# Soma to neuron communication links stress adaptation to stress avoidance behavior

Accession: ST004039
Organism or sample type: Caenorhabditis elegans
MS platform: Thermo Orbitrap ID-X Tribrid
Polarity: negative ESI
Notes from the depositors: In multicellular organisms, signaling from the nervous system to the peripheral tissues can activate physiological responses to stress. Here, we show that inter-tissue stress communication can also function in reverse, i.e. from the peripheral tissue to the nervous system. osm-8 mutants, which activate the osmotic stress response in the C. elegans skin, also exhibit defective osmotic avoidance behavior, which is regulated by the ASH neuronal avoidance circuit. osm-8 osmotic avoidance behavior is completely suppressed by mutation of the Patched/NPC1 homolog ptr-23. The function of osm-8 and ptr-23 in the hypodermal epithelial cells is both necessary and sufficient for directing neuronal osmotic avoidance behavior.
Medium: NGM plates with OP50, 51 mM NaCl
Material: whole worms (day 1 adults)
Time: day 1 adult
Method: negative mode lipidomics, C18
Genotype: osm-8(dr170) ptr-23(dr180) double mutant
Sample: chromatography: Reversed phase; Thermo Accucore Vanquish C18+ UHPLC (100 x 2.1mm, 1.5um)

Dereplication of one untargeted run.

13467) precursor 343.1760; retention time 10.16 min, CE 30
59.0138 100 C2H3O2-
59.9565 25
87.0090 40 C3H3O3-
175.1191 27
Assignment: The ion is C17H27O7-.

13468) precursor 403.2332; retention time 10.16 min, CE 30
59.0139 100 C2H3O2-
97.0665 29 C6H9O-
113.0604 26 C6H9O2-
129.0559 18 C6H9O3-
323.0426 17
Assignment: The ion is C20H35O8-.

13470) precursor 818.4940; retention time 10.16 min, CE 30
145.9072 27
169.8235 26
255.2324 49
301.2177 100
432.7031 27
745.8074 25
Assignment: Unknown.

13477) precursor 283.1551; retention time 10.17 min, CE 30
57.0344 79 C3H5O-
83.0498 78 C5H7O-
99.0452 100 C5H7O2-
147.8112 68
239.1658 99 C14H23O3- (loss of CO2)
Assignment: The ion is C15H23O5-.

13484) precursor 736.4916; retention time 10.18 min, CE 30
140.0121 8 C2H7NO4P-
196.0386 6 C5H11NO5P-
203.1814 3
255.2329 71 C16H31O2-
256.2380 4
257.2274 18 C19H29-
301.2173 100 C20H29O2-
302.2208 7
452.2779 11 C21H43NO7P-
736.4935 9 precursor
Assignment: Lipid: PE 16:0_20:5 (C41H72NO8P, [M-H]-). Chain lengths come from the fragments; sn-positions and double-bond positions are open.

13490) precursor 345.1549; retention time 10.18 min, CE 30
57.0341 17 C3H5O-
59.0136 100 C2H3O2-
70.0442 14
87.0090 24 C3H3O3-
97.0659 24 C6H9O-
113.0611 24 C6H9O2-
176.0162 14
345.1515 18 precursor
Assignment: The ion is C16H25O8-.

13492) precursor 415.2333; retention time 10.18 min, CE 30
59.0138 100 C2H3O2-
64.9378 21
87.0087 25 C3H3O3-
118.8528 17
143.0720 16 C7H11O3-
184.2115 15
291.8721 17
415.2344 18 precursor
Assignment: The ion is C21H35O8-.

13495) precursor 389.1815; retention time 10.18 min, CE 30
57.0345 9 C3H5O-
59.0138 100 C2H3O2-
76.9370 5
87.0087 11 C3H3O3-
233.1191 6
Assignment: The ion is C18H29O9-.

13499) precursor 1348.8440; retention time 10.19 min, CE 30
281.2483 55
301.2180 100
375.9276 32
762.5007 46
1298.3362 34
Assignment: No confident match or formula.

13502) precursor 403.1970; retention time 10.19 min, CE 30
58.9727 17
59.0138 100 C2H3O2-
97.0655 30 C6H9O-
113.0608 28 C6H9O2-
124.9979 18
133.1539 20
286.7725 20
403.1949 27 precursor
Assignment: The ion is C19H31O9-.

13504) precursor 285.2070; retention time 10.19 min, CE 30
59.0140 76 C2H3O2-
68.8803 19
87.0086 27 C3H3O3-
97.0660 21 C6H9O-
285.2075 100 precursor
Assignment: The ion is C16H29O4-.

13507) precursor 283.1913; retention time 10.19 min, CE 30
57.0341 27 C3H5O-
70.0646 36
83.0501 48 C5H7O-
283.1947 100 precursor
Assignment: The ion is C16H27O4-.

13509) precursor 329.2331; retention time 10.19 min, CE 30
59.0139 100 C2H3O2-
87.0087 20 C3H3O3-
147.8955 14
234.1129 14
267.9026 13
Assignment: The ion is C18H33O5-.

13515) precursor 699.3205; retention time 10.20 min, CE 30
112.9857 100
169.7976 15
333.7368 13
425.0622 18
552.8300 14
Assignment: Unassigned.

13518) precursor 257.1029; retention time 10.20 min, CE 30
59.0139 46 C2H3O2-
72.8791 36
81.0977 39
87.0087 55 C3H3O3-
115.0005 43
153.0916 82 C9H13O2-
155.0714 38 C8H11O3-
257.1036 100 precursor
Assignment: The ion is C12H17O6-.

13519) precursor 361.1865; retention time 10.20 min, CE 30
59.0138 100 C2H3O2-
73.0295 21 C3H5O2-
87.0448 16 C4H7O2-
97.0660 15 C6H9O-
130.1270 16
148.8214 15
301.1671 38
318.7968 15
337.9343 16
344.9326 15
Assignment: The ion is C17H29O8-.

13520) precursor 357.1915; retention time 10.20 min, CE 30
59.0140 100 C2H3O2-
72.0204 24
87.0089 83 C3H3O3-
143.0718 60 C7H11O3-
163.9324 29
344.3637 30
357.1923 36 precursor
Assignment: The ion is C18H29O7-.

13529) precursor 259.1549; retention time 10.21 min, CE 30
57.0346 19 C3H5O-
59.0139 48 C2H3O2-
73.0295 14 C3H5O2-
87.0085 100 C3H3O3-
99.0456 29 C5H7O2-
113.0610 15 C6H9O2-
125.0604 16 C7H9O2-
127.0398 17 C6H7O3-
143.0714 16 C7H11O3-
259.1564 42 precursor
Assignment: The ion is C13H23O5-.

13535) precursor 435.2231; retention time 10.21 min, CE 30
59.0140 100 C2H3O2-
127.8667 31
221.1559 29
318.8124 31
Assignment: The ion is C20H35O10-.

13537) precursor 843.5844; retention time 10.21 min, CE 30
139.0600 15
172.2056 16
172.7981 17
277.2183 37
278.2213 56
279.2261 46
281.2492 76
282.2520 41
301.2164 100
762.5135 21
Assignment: Unassigned.
